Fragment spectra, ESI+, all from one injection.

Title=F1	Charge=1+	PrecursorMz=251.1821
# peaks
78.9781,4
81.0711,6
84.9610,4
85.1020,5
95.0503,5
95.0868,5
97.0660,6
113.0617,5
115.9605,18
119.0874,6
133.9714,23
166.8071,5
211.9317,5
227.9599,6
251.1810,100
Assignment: No confident match or formula. Eluted at 249 s.

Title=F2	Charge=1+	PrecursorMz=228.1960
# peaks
81.0704,43 = C6H9+
83.0861,35 = C6H11+
85.0661,8
93.0712,9
95.0860,100 = C7H11+
96.0902,9
97.0660,8 = C6H9O+
97.1016,28 = C7H13+
105.0713,7
107.0872,8
109.1014,62 = C8H13+
110.1059,8
111.0807,13 = C7H11O+
119.0872,17
121.1027,8
123.1185,10
128.9523,8
133.1013,21 = C10H13+ loss of C3H13NO2
135.1177,7 = C10H15+ loss of C3H11NO2
137.0975,8
146.9633,7
147.1186,10
148.0885,7
149.1339,4 = C11H17+ loss of C2H9NO2
151.1499,10
163.9402,23
175.1479,67 = C13H19+ loss of 2 H2O + NH3
176.1536,11
181.9510,13
186.9585,9
193.1616,29
194.1651,4
211.1290,4
211.1722,10
212.0689,9
228.1980,19 = C13H26NO2+ (precursor)
Assignment: Composition C13H26NO2+; not identified further. Estimated probability 1.00. Eluted at 251 s.

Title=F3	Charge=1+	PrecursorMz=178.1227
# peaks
88.0220,3
91.0547,15 = C7H7+ loss of C4H9NO
92.0586,1
97.9925,2
113.9650,2
116.0029,1
119.0493,44 = C8H7O+ loss of C3H9N
120.0526,5
121.0662,2
128.9523,3
146.9629,3
147.0446,1
155.9745,5
178.1225,100 = C11H16NO+ (precursor)
Assignment: Composition C11H16NO+; not identified further. Estimated probability 1.00. Eluted at 255 s.

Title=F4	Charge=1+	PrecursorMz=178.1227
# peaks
88.0221,3
91.0547,12 = C7H7+ loss of C4H9NO
97.9926,1
113.9653,2
119.0493,43 = C8H7O+ loss of C3H9N
120.0525,5
128.9523,3
131.9753,1
146.9629,2
155.9748,6
174.9863,1
178.1225,100 = C11H16NO+ (precursor)
Assignment: Composition C11H16NO+; not identified further. Estimated probability 1.00. Eluted at 260 s.

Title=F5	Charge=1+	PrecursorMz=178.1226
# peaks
88.0229,3
91.0547,13 = C7H7+ loss of C4H9NO
97.9927,2
113.9647,2
116.0033,1
119.0493,41 = C8H7O+ loss of C3H9N
120.0540,3
121.0656,1
128.9526,2
146.9631,2
147.0453,1
149.0253,4
150.0266,4
155.9747,6
178.1225,100 = C11H16NO+ (precursor)
Assignment: Composition C11H16NO+; not identified further. Estimated probability 1.00. Eluted at 265 s.

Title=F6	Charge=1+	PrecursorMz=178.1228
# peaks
88.0223,4
91.0547,13 = C7H7+ loss of C4H9NO
97.9927,2
113.9652,2
116.0036,2
119.0493,45 = C8H7O+ loss of C3H9N
120.0528,4
121.0662,2
128.9516,2
146.9627,1
155.9767,5
161.0613,1
174.9864,1
178.1226,100 = C11H16NO+ (precursor)
Assignment: Composition C11H16NO+; not identified further. Estimated probability 1.00. Eluted at 271 s.

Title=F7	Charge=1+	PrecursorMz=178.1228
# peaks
88.0221,4
91.0547,13 = C7H7+ loss of C4H9NO
95.0866,1
97.9925,2
113.9653,2
116.0034,2
119.0493,42 = C8H7O+ loss of C3H9N
120.0541,5
121.0662,2
128.9523,2
146.9632,2
155.9749,7
178.1225,100 = C11H16NO+ (precursor)
Assignment: Composition C11H16NO+; not identified further. Estimated probability 1.00. Eluted at 276 s.

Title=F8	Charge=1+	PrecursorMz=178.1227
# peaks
88.0229,3
91.0547,13 = C7H7+ loss of C4H9NO
97.9928,2
113.9651,2
119.0493,44 = C8H7O+ loss of C3H9N
120.0543,4
128.9523,3
146.9629,2
147.0451,1
155.9744,6
178.1225,100 = C11H16NO+ (precursor)
Assignment: Composition C11H16NO+; not identified further. Estimated probability 1.00. Eluted at 282 s.

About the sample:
Listed for the study as a whole: Homo sapiens, environmental samples
Instrument: Orbitrap (Q-Exactive)
Study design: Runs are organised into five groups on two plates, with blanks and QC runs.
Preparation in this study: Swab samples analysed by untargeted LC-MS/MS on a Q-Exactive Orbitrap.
This injection: material: swab
